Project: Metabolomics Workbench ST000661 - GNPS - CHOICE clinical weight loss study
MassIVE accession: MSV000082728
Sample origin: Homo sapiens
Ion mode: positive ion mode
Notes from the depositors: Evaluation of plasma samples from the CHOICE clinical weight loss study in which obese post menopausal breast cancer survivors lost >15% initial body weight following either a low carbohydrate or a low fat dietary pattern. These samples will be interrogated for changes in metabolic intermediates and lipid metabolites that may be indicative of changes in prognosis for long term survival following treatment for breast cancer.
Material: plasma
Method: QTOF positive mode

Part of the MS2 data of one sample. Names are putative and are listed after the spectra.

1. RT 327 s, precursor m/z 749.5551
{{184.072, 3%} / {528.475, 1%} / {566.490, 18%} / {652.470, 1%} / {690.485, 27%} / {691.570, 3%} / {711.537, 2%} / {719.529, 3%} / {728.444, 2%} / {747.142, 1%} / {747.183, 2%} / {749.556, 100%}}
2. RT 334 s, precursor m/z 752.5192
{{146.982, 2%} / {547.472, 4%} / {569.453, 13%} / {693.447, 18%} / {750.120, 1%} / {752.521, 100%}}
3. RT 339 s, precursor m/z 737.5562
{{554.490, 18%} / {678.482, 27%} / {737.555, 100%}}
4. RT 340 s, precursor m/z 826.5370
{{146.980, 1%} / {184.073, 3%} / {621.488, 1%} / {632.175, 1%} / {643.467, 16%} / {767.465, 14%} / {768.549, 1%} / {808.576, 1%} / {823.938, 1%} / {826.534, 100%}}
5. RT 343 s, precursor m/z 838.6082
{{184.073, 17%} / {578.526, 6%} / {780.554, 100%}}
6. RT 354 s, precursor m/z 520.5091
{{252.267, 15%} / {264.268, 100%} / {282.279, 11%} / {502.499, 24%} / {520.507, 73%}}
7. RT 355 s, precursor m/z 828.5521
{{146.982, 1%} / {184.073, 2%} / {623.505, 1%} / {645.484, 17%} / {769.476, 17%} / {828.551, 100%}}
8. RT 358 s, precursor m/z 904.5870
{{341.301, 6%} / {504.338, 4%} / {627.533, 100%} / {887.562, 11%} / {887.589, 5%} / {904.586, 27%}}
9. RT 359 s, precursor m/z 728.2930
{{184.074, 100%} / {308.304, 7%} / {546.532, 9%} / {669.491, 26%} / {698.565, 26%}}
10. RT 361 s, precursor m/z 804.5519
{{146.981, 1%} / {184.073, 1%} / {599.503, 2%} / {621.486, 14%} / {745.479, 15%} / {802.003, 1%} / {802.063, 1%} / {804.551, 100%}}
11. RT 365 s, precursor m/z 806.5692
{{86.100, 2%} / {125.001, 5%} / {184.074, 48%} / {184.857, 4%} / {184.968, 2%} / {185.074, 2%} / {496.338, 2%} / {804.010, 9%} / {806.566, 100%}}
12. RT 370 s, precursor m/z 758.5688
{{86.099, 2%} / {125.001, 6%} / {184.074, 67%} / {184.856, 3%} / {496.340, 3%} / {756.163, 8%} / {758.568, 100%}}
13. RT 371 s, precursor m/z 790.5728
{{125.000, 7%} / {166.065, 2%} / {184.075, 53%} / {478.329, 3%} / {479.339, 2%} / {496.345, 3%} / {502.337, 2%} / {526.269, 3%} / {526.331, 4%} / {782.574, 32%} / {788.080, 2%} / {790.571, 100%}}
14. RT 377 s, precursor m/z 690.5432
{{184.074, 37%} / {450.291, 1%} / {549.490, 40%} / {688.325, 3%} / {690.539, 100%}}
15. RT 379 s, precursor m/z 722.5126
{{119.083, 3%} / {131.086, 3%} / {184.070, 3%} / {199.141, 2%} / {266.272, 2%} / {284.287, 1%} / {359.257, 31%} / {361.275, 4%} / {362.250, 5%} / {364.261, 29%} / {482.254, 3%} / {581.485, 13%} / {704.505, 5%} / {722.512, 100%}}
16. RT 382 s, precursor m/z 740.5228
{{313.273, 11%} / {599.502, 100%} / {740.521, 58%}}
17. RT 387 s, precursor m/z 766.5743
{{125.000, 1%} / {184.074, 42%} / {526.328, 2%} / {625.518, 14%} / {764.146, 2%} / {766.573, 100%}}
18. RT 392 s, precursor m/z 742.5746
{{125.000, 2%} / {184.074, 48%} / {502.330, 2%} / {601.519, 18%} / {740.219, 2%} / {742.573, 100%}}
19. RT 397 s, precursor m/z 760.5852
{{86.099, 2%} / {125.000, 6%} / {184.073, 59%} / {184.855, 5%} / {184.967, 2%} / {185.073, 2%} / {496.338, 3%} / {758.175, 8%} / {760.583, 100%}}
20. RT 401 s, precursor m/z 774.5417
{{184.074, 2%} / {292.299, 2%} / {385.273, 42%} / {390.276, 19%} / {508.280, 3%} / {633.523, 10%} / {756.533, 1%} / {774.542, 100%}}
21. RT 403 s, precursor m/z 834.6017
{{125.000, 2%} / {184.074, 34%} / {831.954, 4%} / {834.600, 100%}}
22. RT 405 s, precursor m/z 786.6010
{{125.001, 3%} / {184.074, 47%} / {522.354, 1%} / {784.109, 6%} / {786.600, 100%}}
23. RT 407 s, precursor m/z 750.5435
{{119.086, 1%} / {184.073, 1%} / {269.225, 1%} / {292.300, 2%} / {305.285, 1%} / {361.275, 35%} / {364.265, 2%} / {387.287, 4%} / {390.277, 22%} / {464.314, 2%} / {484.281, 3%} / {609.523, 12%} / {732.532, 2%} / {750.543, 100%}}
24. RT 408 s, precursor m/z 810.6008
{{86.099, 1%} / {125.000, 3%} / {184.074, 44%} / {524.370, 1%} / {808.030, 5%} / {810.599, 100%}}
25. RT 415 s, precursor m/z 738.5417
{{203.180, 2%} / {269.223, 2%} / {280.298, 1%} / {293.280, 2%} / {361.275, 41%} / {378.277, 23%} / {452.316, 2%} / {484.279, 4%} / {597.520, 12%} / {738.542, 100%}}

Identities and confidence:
1 (749.5551): Likely formula C41H79N2O6P ([M+Na]+, ion C41H79N2NaO6P+). Likely class: Sphingolipids.
2 (752.5192): Likely formula C40H76NO8P ([M+Na]+, ion C40H76NNaO8P+). Likely class: Glycerophospholipids.
3 (737.5562): Likely formula C40H79N2O6P ([M+Na]+, ion C40H79N2NaO6P+).
4 (826.5370): Likely formula C46H78NO8P ([M+Na]+, ion C46H78NNaO8P+). Likely class: Glycerophospholipids.
5 (838.6082): Unassigned.
6 (520.5091): ceramide; Cer 18:1;O2/16:0; C34H67NO3; [M+H-H2O]+.
7 (828.5521): Likely formula C46H80NO8P ([M+Na]+, ion C46H80NNaO8P+).
8 (904.5870): PI 38:4, C47H83O13P, [M+NH4]+; phosphatidylinositol by its class-specific fragments.
9 (728.2930): Unassigned.
10 (804.5519): Likely formula C44H80NO8P ([M+Na]+, ion C44H80NNaO8P+). Likely class: Glycerophospholipids.
11 (806.5692): [M+H]+ of PC 38:6, C46H80NO8P (rule-based lipid annotation). Sum composition; the individual chains are not resolved.
12 (758.5688): Level 3: PC 34:2 | C42H80NO8P | [M+H]+.
13 (790.5728): ether phosphatidylcholine; PC O-38:7; C46H80NO7P; [M+H]+.
14 (690.5432): [M+H]+ of PC O-30:1, C38H76NO7P (rule-based lipid annotation). Only the total of carbons and double bonds is known.
15 (722.5126): The ion is C41H73NO7P+. Likely class: Glycerophospholipids.
16 (740.5228): The ion is C41H75NO8P+. Likely class: Glycerophospholipids.
17 (766.5743): Lipid: PC O-36:5 (C44H80NO7P, [M+H]+). Only the total of carbons and double bonds is known.
18 (742.5746): Lipid: PC O-34:3 (C42H80NO7P, [M+H]+). Sum composition; the individual chains are not resolved.
19 (760.5852): Fragments are those of a phosphatidylcholine. Mass fits PC 34:1, C42H82NO8P, as [M+H]+. Only the total of carbons and double bonds is known.
20 (774.5417): Likely formula C45H76NO7P ([M+H]+, ion C45H77NO7P+).
21 (834.6017): Fragments are those of a phosphatidylcholine. Mass fits PC 40:6, C48H84NO8P, as [M+H]+. Only the total of carbons and double bonds is known.
22 (786.6010): phosphatidylcholine; PC 36:2; C44H84NO8P; [M+H]+.
23 (750.5435): Likely formula C43H76NO7P ([M+H]+, ion C43H77NO7P+). Likely class: Glycerophospholipids.
24 (810.6008): [M+H]+ of PC 38:4, C46H84NO8P (rule-based lipid annotation).
25 (738.5417): Likely formula C42H76NO7P ([M+H]+, ion C42H77NO7P+). Likely class: Glycerophospholipids.
